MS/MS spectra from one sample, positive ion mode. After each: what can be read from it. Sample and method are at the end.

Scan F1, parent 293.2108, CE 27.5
{"mz": [55.0551, 67.0551, 79.0549, 81.0705, 91.0548, 95.0861, 105.0702, 107.0859, 275.2003, 293.2111], "relInt": [26, 28, 36, 23, 22, 28, 21, 47, 34, 100], "ion": ["C4H7+", "C5H7+", "C6H7+", "C6H9+", "C7H7+", "C7H11+", "C8H9+", "C8H11+", "C18H27O2+ (H2O lost)", "C18H29O3+ (precursor)"]}
ID: The ion is C18H29O3+. Estimated probability 1.00.

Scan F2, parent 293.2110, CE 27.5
{"mz": [67.0550, 69.0706, 79.0549, 81.0705, 93.0704, 95.0861, 105.0703, 107.0495, 275.2007, 293.2110], "relInt": [58, 67, 85, 61, 70, 49, 48, 74, 100, 74], "ion": ["C5H7+", "C5H9+", "C6H7+", "C6H9+", "C7H9+", "C7H11+", "C8H9+", "C7H7O+", "C18H27O2+ (H2O lost)", "C18H29O3+ (precursor)"]}
ID: The ion is C18H29O3+. Estimated probability 1.00.

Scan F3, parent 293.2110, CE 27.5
{"mz": [55.0551, 67.0550, 79.0549, 81.0705, 91.0548, 93.0704, 95.0861, 105.0703, 107.0859, 275.2007], "relInt": [40, 75, 60, 100, 40, 55, 54, 42, 54, 92], "ion": ["C4H7+", "C5H7+", "C6H7+", "C6H9+", "C7H7+", "C7H9+", "C7H11+", "C8H9+", "C8H11+", "C18H27O2+ (H2O lost)"]}
ID: The ion is C18H29O3+. Estimated probability 1.00.

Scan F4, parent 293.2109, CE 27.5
{"mz": [55.0551, 67.0551, 79.0550, 81.0706, 91.0548, 93.0705, 105.0705, 107.0860, 275.2008, 293.2112], "relInt": [77, 67, 70, 46, 45, 46, 49, 100, 92, 41], "ion": ["C4H7+", "C5H7+", "C6H7+", "C6H9+", "C7H7+", "C7H9+", "C8H9+", "C8H11+", "C18H27O2+ (H2O lost)", "C18H29O3+ (precursor)"]}
ID: Ion C18H29O3+, likely [M+H]+ of C18H28O3; structure open. Estimated probability 0.76.

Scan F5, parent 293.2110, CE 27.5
{"mz": [55.0551, 67.0551, 79.0549, 81.0706, 83.0861, 97.1017, 107.0859, 125.0963, 189.1122, 275.2004], "relInt": [90, 31, 41, 32, 55, 100, 38, 90, 66, 29], "ion": ["C4H7+", "C5H7+", "C6H7+", "C6H9+", "C6H11+", "C7H13+", "C8H11+", "C8H13O+", "", "C18H27O2+ (H2O lost)"]}
ID: The ion is C18H29O3+. Estimated probability 1.00.
Ranked candidates: 0.09 10-OPDA, CCC=CCC1C=CC(=O)C1CCCCCCCC(=O)O as [M+H]+ | 0.04 8-(3-hydroxy-5-oxo-2-pent-2-enylcyclopentyl)octanoic acid, CCC=CCC1C(O)CC(=O)C1CCCCCCCC(=O)O as [M+H-H2O]+ | 0.87 other

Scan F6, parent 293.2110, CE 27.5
{"mz": [67.0551, 79.0550, 81.0706, 91.0548, 93.0706, 95.0860, 105.0703, 119.0857, 275.2007, 293.2112], "relInt": [54, 49, 100, 36, 34, 32, 42, 32, 65, 36], "ion": ["C5H7+", "C6H7+", "C6H9+", "C7H7+", "C7H9+", "C7H11+", "C8H9+", "C9H11+", "C18H27O2+ (H2O lost)", "C18H29O3+ (precursor)"]}
ID: The ion is C18H29O3+. Estimated probability 1.00.

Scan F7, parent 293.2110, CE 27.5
{"mz": [55.0551, 67.0551, 79.0550, 81.0706, 91.0549, 95.0498, 95.0860, 105.0705, 107.0860, 275.2007], "relInt": [44, 59, 70, 54, 48, 38, 36, 45, 90, 100], "ion": ["C4H7+", "C5H7+", "C6H7+", "C6H9+", "C7H7+", "C6H7O+", "C7H11+", "C8H9+", "C8H11+", "C18H27O2+ (H2O lost)"]}
ID: The ion is C18H29O3+. Estimated probability 1.00.

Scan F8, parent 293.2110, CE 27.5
{"mz": [55.0551, 67.0550, 79.0549, 81.0706, 91.0549, 93.0706, 105.0704, 107.0860, 119.0859, 275.2005], "relInt": [28, 29, 51, 32, 39, 34, 42, 100, 26, 85], "ion": ["C4H7+", "C5H7+", "C6H7+", "C6H9+", "C7H7+", "C7H9+", "C8H9+", "C8H11+", "C9H11+", "C18H27O2+ (H2O lost)"]}
ID: The ion is C18H29O3+. Estimated probability 0.99.

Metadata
Study organism: Artocarpus heterophyllus
Mass spectrometer: Q Exactive
Data set: Reference metabolome of Artocarpus heterophyllus, several tissues, redundant spectra removed
